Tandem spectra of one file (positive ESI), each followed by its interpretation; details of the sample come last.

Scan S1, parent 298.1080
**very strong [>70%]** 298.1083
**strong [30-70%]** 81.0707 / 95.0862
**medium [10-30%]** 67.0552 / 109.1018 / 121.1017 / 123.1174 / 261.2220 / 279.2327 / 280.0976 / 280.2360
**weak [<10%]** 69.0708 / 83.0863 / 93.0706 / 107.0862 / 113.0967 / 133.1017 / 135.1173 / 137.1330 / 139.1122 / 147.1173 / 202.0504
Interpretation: Formula only (level 4): C17H15NO4, [M+H]+. Retention 943 s.
Peak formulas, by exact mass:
  298.1083 precursor
  280.0976 C17H14NO3+ loss of H2O
  202.0504 C11H8NO3+ loss of C6H8O
  107.0862 C8H11+ loss of C9H5NO4
  95.0862 C7H11+
  93.0706 C7H9+
  81.0707 C6H9+
  69.0708 C5H9+
  67.0552 C5H7+

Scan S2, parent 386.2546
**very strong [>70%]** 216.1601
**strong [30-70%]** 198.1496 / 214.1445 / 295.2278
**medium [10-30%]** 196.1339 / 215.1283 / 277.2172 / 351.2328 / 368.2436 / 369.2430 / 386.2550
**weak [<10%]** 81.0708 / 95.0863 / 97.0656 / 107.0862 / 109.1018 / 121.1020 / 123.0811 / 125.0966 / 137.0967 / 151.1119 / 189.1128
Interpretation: Likely formula C20H35NO6 ([M+H]+, ion C20H36NO6+). Retention 947 s.
Peak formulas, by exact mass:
  386.2550 precursor
  368.2436 C20H34NO5+ loss of H2O
  295.2278 C18H31O3+ loss of C2H5NO3
  277.2172 C18H29O2+ loss of C2H7NO4
  216.1601 C11H22NO3+ loss of C9H14O3
  215.1283 C11H19O4+ loss of C9H17NO2
  214.1445 C11H20NO3+ loss of C9H16O3
  198.1496 C11H20NO2+ loss of C9H16O4
  196.1339 C11H18NO2+ loss of C9H18O4
  189.1128 C9H17O4+ loss of C11H19NO2
  151.1119 C10H15O+
  137.0967 C9H13O+
  125.0966 C8H13O+
  123.0811 C8H11O+
  121.1020 C9H13+
  109.1018 C8H13+
  107.0862 C8H11+
  97.0656 C6H9O+
  95.0863 C7H11+
  81.0708 C6H9+

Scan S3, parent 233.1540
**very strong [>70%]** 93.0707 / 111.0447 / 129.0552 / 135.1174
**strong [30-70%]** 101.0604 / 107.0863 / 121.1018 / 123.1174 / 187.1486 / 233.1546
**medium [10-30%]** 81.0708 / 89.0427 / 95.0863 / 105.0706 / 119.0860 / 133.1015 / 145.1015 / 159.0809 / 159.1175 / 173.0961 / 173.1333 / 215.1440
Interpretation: Ion formula C15H21O2+; adduct and structure open. Retention 949 s.
Peak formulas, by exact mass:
  233.1546 precursor
  215.1440 C15H19O+ loss of H2O
  187.1486 C14H19+ loss of CH2O2
  173.1333 C13H17+ loss of C2H4O2
  159.1175 C12H15+ loss of C3H6O2
  159.0809 C11H11O+ loss of C4H10O
  145.1015 C11H13+ loss of C4H8O2
  135.1174 C10H15+ loss of C5H6O2
  133.1015 C10H13+ loss of C5H8O2
  123.1174 C9H15+ loss of C6H6O2
  121.1018 C9H13+ loss of C6H8O2
  119.0860 C9H11+ loss of C6H10O2
  111.0447 C6H7O2+ loss of C9H14
  107.0863 C8H11+ loss of C7H10O2
  105.0706 C8H9+ loss of C7H12O2
  101.0604 C5H9O2+ loss of C10H12
  95.0863 C7H11+ loss of C8H10O2
  93.0707 C7H9+ loss of C8H12O2
  81.0708 C6H9+ loss of C9H12O2

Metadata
Organism or sample type: Mus musculus
Instrument: Q-Exactive
Study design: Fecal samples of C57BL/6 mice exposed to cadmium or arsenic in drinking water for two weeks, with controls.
Strain: C57BL/6
Material: feces
Medium: drinking water
Time: 2 weeks exposure
Method: nanoLC Q-Exactive positive DDA
Project: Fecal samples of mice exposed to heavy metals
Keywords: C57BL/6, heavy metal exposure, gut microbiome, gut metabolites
